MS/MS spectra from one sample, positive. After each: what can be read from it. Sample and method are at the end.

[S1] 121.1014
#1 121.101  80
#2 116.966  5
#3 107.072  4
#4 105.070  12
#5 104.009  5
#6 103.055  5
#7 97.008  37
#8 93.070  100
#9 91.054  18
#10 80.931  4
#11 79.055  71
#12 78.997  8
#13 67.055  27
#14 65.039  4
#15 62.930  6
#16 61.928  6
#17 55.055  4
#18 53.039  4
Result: Composition C9H13+; not identified further. Confidence 1.00. Retention 3.8 min.
Assigned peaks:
- 67.055 C5H7+ (C4H6 lost)
- 79.055 C6H7+ (C3H6 lost)
- 91.054 C7H7+ (C2H6 lost)
- 93.070 C7H9+ (C2H4 lost)
- 105.070 C8H9+ (CH4 lost)
- 121.101 precursor

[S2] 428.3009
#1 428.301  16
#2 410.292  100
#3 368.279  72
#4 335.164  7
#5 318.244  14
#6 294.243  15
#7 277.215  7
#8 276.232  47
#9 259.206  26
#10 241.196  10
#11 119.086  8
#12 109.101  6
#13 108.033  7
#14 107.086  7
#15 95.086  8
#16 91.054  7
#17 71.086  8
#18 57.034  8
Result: Composition C23H42NO6+; not identified further. Confidence 0.99. Retention 3.9 min.
Assigned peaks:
- 57.034 C3H5O+
- 71.086 C5H11+
- 91.054 C7H7+
- 95.086 C7H11+
- 107.086 C8H11+
- 109.101 C8H13+
- 119.086 C9H11+
- 276.232 C18H30NO+
- 294.243 C18H32NO2+
- 318.244 C20H32NO2+
- 368.279 C21H38NO4+ (C2H4O2 lost)
- 410.292 C23H40NO5+ (H2O lost)
- 428.301 precursor

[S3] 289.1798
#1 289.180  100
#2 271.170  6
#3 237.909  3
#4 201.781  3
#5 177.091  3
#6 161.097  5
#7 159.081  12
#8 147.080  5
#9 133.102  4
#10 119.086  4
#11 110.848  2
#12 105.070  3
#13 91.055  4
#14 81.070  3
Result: Composition C18H25O3+; not identified further. Confidence 0.99. Retention 4.1 min.
Assigned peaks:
- 81.070 C6H9+
- 91.055 C7H7+
- 105.070 C8H9+
- 119.086 C9H11+
- 133.102 C10H13+
- 147.080 C10H11O+
- 159.081 C11H11O+
- 161.097 C11H13O+
- 177.091 C11H13O2+
- 271.170 C18H23O2+ (H2O lost)
- 289.180 precursor

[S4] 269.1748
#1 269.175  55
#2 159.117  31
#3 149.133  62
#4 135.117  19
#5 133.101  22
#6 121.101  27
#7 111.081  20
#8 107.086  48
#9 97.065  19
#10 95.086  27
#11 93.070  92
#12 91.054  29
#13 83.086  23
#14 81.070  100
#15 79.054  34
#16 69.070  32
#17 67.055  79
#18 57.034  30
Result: Composition C15H25O4+; not identified further. Confidence 1.00. Retention 4.1 min.
Assigned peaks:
- 57.034 C3H5O+
- 67.055 C5H7+
- 69.070 C5H9+
- 79.054 C6H7+
- 81.070 C6H9+
- 83.086 C6H11+
- 91.054 C7H7+
- 93.070 C7H9+
- 95.086 C7H11+
- 97.065 C6H9O+
- 107.086 C8H11+
- 111.081 C7H11O+
- 121.101 C9H13+
- 133.101 C10H13+
- 135.117 C10H15+
- 149.133 C11H17+
- 159.117 C12H15+
- 269.175 precursor

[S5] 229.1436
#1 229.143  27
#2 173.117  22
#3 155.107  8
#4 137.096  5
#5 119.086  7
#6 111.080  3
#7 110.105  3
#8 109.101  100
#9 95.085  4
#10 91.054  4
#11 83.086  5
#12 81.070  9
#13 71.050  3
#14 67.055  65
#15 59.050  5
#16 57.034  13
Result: Likely formula C12H20O4 ([M+H]+, ion C12H21O4+). Confidence 0.96. Retention 4.1 min.
Assigned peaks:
- 57.034 C3H5O+
- 59.050 C3H7O+
- 67.055 C5H7+
- 81.070 C6H9+
- 83.086 C6H11+
- 95.085 C7H11+
- 109.101 C8H13+
- 119.086 C9H11+
- 137.096 C9H13O+ (C3H8O3 lost)
- 155.107 C9H15O2+ (C3H6O2 lost)
- 173.117 C9H17O3+ (C3H4O lost)
- 229.143 precursor

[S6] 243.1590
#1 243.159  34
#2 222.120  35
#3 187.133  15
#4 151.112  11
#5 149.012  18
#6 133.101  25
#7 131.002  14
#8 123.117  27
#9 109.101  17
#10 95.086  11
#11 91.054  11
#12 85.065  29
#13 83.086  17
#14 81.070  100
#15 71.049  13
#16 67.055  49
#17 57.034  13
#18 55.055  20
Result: Composition C13H23O4+; not identified further. Confidence 1.00. Retention 4.1 min.
Structure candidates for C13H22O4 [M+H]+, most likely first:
- O=C(CCCCCCCC1CO1)OCC1CO1 (in silico), p=0.08
- not listed, p=0.92
Assigned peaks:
- 55.055 C4H7+
- 57.034 C3H5O+
- 67.055 C5H7+
- 71.049 C4H7O+
- 81.070 C6H9+
- 83.086 C6H11+
- 85.065 C5H9O+
- 91.054 C7H7+
- 95.086 C7H11+
- 109.101 C8H13+
- 123.117 C9H15+
- 133.101 C10H13+
- 151.112 C10H15O+ (C3H8O3 lost)
- 187.133 C10H19O3+ (C3H4O lost)
- 243.159 precursor

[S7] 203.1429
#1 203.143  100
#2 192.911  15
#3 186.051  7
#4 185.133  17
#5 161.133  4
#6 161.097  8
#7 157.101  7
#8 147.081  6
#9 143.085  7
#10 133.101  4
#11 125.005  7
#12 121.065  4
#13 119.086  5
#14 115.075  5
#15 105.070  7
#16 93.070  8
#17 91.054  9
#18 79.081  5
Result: Composition C14H19O+; not identified further. Confidence 0.99. Retention 4.2 min.
Assigned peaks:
- 91.054 C7H7+
- 93.070 C7H9+
- 105.070 C8H9+ (C6H10O lost)
- 119.086 C9H11+ (C5H8O lost)
- 121.065 C8H9O+ (C6H10 lost)
- 133.101 C10H13+ (C4H6O lost)
- 143.085 C11H11+ (C3H8O lost)
- 147.081 C10H11O+ (C4H8 lost)
- 157.101 C12H13+ (C2H6O lost)
- 161.097 C11H13O+ (C3H6 lost)
- 161.133 C12H17+ (C2H2O lost)
- 185.133 C14H17+ (H2O lost)
- 203.143 precursor

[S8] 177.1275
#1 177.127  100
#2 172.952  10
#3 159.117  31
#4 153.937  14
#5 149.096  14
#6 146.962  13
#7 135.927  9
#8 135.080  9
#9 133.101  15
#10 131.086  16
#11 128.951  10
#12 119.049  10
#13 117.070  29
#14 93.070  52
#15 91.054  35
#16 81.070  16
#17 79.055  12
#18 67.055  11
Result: Composition C12H17O+; not identified further. Confidence 1.00. Retention 4.2 min.
Assigned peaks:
- 67.055 C5H7+
- 79.055 C6H7+ (C6H10O lost)
- 81.070 C6H9+ (C6H8O lost)
- 91.054 C7H7+ (C5H10O lost)
- 93.070 C7H9+ (C5H8O lost)
- 117.070 C9H9+ (C3H8O lost)
- 119.049 C8H7O+ (C4H10 lost)
- 131.086 C10H11+ (C2H6O lost)
- 133.101 C10H13+ (C2H4O lost)
- 135.080 C9H11O+ (C3H6 lost)
- 149.096 C10H13O+ (C2H4 lost)
- 159.117 C12H15+ (H2O lost)
- 177.127 precursor

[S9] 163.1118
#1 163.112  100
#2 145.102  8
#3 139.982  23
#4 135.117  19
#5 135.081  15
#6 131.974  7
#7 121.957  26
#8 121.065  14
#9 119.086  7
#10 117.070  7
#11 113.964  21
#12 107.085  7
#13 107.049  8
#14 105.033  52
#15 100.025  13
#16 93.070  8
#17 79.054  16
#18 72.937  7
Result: Composition C11H15O+; not identified further. Confidence 0.92. Retention 4.2 min.
Assigned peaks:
- 79.054 C6H7+ (C5H8O lost)
- 93.070 C7H9+ (C4H6O lost)
- 105.033 C7H5O+ (C4H10 lost)
- 107.049 C7H7O+ (C4H8 lost)
- 107.085 C8H11+ (C3H4O lost)
- 117.070 C9H9+ (C2H6O lost)
- 119.086 C9H11+ (C2H4O lost)
- 121.065 C8H9O+ (C3H6 lost)
- 135.081 C9H11O+ (C2H4 lost)
- 135.117 C10H15+ (CO lost)
- 145.102 C11H13+ (H2O lost)
- 163.112 precursor

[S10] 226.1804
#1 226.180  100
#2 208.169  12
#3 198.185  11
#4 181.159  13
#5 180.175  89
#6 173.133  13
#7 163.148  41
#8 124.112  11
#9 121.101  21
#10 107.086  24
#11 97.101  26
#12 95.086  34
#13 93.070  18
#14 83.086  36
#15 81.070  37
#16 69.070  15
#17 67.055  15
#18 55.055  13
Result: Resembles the [M+H-H2O]+ spectrum of FA 13:1;O2 (m/z 227.1642); the precursor differs by +HN -O. That gives C13H24NO2+. Probably O replaced by NH (such as acid to amide); the site is not known. Treat the relationship as a lead only. Retention 4.3 min.
Assigned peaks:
- 55.055 C4H7+
- 67.055 C5H7+
- 69.070 C5H9+
- 81.070 C6H9+
- 83.086 C6H11+
- 93.070 C7H9+
- 95.086 C7H11+
- 97.101 C7H13+
- 107.086 C8H11+
- 121.101 C9H13+
- 124.112 C8H14N+
- 163.148 C12H19+ (CH5NO2 lost)
- 180.175 C12H22N+ (CH2O2 lost)
- 181.159 C12H21O+ (CH3NO lost)
- 226.180 precursor

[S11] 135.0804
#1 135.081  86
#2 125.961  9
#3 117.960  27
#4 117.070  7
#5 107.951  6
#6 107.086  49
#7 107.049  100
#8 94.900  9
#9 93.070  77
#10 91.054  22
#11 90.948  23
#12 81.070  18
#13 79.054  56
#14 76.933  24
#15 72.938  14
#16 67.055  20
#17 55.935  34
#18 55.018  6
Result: Composition C9H11O+; not identified further. Confidence 1.00. Retention 4.4 min.
Structure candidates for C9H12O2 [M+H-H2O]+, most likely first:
- 3a-hydroxy-5,6,7,7a-tetrahydro-4H-inden-1-one, O=C1C=CC2(O)CCCCC12, p=0.05
- 7-hydroxy-3a,4,5,6,7,7a-hexahydroinden-1-one, O=C1C=CC2CCCC(O)C12, p=0.03
- 3-(cyclohexen-1-yl)prop-2-enoic acid, O=C(O)C=CC1=CCCCC1, p=0.03
- not listed, p=0.89
Assigned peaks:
- 55.018 C3H3O+ (C6H8 lost)
- 67.055 C5H7+ (C4H4O lost)
- 79.054 C6H7+ (C3H4O lost)
- 81.070 C6H9+ (C3H2O lost)
- 91.054 C7H7+ (C2H4O lost)
- 93.070 C7H9+ (C2H2O lost)
- 107.049 C7H7O+ (C2H4 lost)
- 107.086 C8H11+ (CO lost)
- 117.070 C9H9+ (H2O lost)
- 135.081 precursor

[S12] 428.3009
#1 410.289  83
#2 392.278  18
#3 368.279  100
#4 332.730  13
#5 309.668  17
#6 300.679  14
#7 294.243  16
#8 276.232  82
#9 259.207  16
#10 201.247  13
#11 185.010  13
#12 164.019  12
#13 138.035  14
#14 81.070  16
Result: Composition C23H42NO6+; not identified further. Confidence 0.99. Retention 4.4 min.
Assigned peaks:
- 81.070 C6H9+
- 164.019 C4H6NO6+
- 276.232 C18H30NO+
- 294.243 C18H32NO2+
- 368.279 C21H38NO4+ (C2H4O2 lost)
- 410.289 C23H40NO5+ (H2O lost)

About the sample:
Source: Mus musculus
Instrument: Q Exactive
Preparation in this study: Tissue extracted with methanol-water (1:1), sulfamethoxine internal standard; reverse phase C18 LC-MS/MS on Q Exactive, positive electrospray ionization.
Material: ovary
Method: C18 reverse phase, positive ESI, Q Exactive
Extract: methanol-water (1:1)
Sex: female
Title: ABX 3D Mouse Plates 17-21
Tags: Antibiotics, mouse models
MassIVE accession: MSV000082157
